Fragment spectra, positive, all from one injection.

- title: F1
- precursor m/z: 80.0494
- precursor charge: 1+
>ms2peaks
'51.023' '10' C4H3+ (loss of CH3N)
'53.039' '25' C4H5+ (loss of HCN)
'53.042' '5'
'60.073' '5'
'80.050' '100' C5H6N+ precursor
Annotation: Ion formula C5H6N+; adduct and structure open. Class: Pyridines and derivatives. Confidence 1.00. Retention 7.8 min.

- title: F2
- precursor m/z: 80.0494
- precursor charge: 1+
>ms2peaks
'50.015' '9' C4H2+•
'51.023' '12' C4H3+ (loss of CH3N)
'53.039' '23' C4H5+ (loss of HCN)
'64.070' '5'
'80.050' '100' C5H6N+ precursor
Annotation: Ion formula C5H6N+; adduct and structure open. Confidence 1.00. Retention 7.8 min.

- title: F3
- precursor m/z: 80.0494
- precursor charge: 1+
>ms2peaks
'51.023' '10' C4H3+ (loss of CH3N)
'53.039' '25' C4H5+ (loss of HCN)
'77.013' '6'
'80.050' '100' C5H6N+ precursor
Annotation: Ion formula C5H6N+; adduct and structure open. Confidence 1.00. Retention 7.9 min.

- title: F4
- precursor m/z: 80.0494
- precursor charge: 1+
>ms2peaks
'50.015' '11' C4H2+•
'51.023' '6' C4H3+ (loss of CH3N)
'53.039' '32' C4H5+ (loss of HCN)
'57.898' '5'
'73.885' '5'
'80.050' '100' C5H6N+ precursor
Annotation: Ion formula C5H6N+; adduct and structure open. Confidence 1.00. Retention 7.9 min.

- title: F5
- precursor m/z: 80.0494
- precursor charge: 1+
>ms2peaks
'50.015' '10' C4H2+•
'51.023' '10' C4H3+ (loss of CH3N)
'53.038' '21' C4H5+ (loss of HCN)
'61.915' '5'
'68.007' '5'
'71.047' '5'
'72.908' '6'
'73.954' '5'
'77.013' '7'
'77.888' '4'
'80.050' '100' C5H6N+ precursor
Annotation: Ion formula C5H6N+; adduct and structure open. Confidence 1.00. Retention 8.0 min.

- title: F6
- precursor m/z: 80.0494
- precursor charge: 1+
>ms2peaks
'50.015' '13' C4H2+•
'51.023' '9' C4H3+ (loss of CH3N)
'51.053' '5'
'53.039' '22' C4H5+ (loss of HCN)
'56.966' '5'
'63.068' '6'
'70.008' '6'
'76.029' '6'
'80.049' '100' C5H6N+ precursor
Annotation: Ion formula C5H6N+; adduct and structure open. Confidence 1.00. Retention 8.2 min.

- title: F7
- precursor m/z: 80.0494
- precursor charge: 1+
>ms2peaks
'50.015' '10' C4H2+•
'51.023' '7' C4H3+ (loss of CH3N)
'53.039' '28' C4H5+ (loss of HCN)
'57.958' '7'
'63.983' '5'
'74.992' '5'
'77.014' '6'
'80.050' '100' C5H6N+ precursor
Annotation: Ion formula C5H6N+; adduct and structure open. Confidence 1.00. Retention 8.2 min.

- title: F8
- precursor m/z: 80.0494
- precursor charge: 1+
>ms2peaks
'50.015' '12' C4H2+•
'51.023' '5' C4H3+ (loss of CH3N)
'53.038' '34' C4H5+ (loss of HCN)
'74.988' '5'
'80.050' '100' C5H6N+ precursor
Annotation: Ion formula C5H6N+; adduct and structure open. Confidence 1.00. Retention 8.2 min.

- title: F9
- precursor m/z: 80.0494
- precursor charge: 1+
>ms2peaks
'50.015' '11' C4H2+•
'51.023' '17' C4H3+ (loss of CH3N)
'53.039' '28' C4H5+ (loss of HCN)
'66.904' '7'
'80.050' '100' C5H6N+ precursor
Annotation: Ion formula C5H6N+; adduct and structure open. Confidence 1.00. Retention 8.3 min.

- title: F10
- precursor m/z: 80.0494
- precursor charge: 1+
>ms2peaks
'50.015' '12' C4H2+•
'51.023' '9' C4H3+ (loss of CH3N)
'53.039' '16' C4H5+ (loss of HCN)
'64.062' '5'
'80.050' '100' C5H6N+ precursor
Annotation: Ion formula C5H6N+; adduct and structure open. Confidence 1.00. Retention 8.3 min.

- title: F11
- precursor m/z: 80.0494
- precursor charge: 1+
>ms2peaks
'50.015' '10' C4H2+•
'51.023' '7' C4H3+ (loss of CH3N)
'53.039' '26' C4H5+ (loss of HCN)
'56.002' '6'
'80.050' '100' C5H6N+ precursor
Annotation: Ion formula C5H6N+; adduct and structure open. Confidence 1.00. Retention 8.3 min.

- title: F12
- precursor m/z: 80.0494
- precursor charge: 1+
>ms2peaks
'51.023' '16' C4H3+ (loss of CH3N)
'53.039' '14' C4H5+ (loss of HCN)
'64.986' '6'
'80.049' '100' C5H6N+ precursor
Annotation: Ion formula C5H6N+; adduct and structure open. Confidence 1.00. Retention 8.4 min.

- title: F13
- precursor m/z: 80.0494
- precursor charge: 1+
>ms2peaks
'50.015' '15' C4H2+•
'51.023' '7' C4H3+ (loss of CH3N)
'53.039' '31' C4H5+ (loss of HCN)
'66.009' '5'
'80.050' '100' C5H6N+ precursor
Annotation: Ion formula C5H6N+; adduct and structure open. Confidence 1.00. Retention 8.6 min.

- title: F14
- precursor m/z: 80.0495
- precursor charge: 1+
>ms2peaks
'51.023' '9' C4H3+ (loss of CH3N)
'53.039' '14' C4H5+ (loss of HCN)
'53.969' '7'
'53.997' '6'
'60.087' '7'
'80.050' '100' C5H6N+ precursor
Annotation: Ion formula C5H6N+; adduct and structure open. Confidence 1.00. Retention 8.7 min.

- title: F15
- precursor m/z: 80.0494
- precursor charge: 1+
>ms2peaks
'50.015' '10' C4H2+•
'53.039' '24' C4H5+ (loss of HCN)
'61.030' '6'
'73.898' '7'
'80.050' '100' C5H6N+ precursor
Annotation: Ion formula C5H6N+; adduct and structure open. Confidence 1.00. Retention 8.7 min.

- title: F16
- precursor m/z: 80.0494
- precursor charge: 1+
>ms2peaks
'50.015' '6' C4H2+•
'51.023' '10' C4H3+ (loss of CH3N)
'53.039' '22' C4H5+ (loss of HCN)
'64.961' '5'
'71.963' '5'
'75.108' '6'
'80.050' '100' C5H6N+ precursor
Annotation: Ion formula C5H6N+; adduct and structure open. Confidence 1.00. Retention 8.8 min.

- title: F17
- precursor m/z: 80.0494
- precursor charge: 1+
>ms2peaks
'50.015' '8' C4H2+•
'53.039' '27' C4H5+ (loss of HCN)
'57.971' '6'
'80.050' '100' C5H6N+ precursor
Annotation: Ion formula C5H6N+; adduct and structure open. Confidence 1.00. Retention 8.8 min.

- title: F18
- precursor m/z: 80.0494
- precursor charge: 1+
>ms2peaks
'50.015' '9' C4H2+•
'51.023' '10' C4H3+ (loss of CH3N)
'53.039' '16' C4H5+ (loss of HCN)
'66.960' '6'
'80.050' '100' C5H6N+ precursor
Annotation: Ion formula C5H6N+; adduct and structure open. Confidence 1.00. Retention 9.0 min.

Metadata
Species: Homo sapiens
MS platform: Q Exactive GC Orbitrap GC-MS/MS
Preparation in this study: Plasma extracted and derivatized for GC; analysed on Q Exactive GC Orbitrap with EI, PCI and NCI.
Run details: material: pooled plasma (NIST SRM 1950)
Dataset: HRGC-EI-MS HRGC-PCI-MS HRGC-NCI-MS oF NIST SRM 1950 Human Plasma
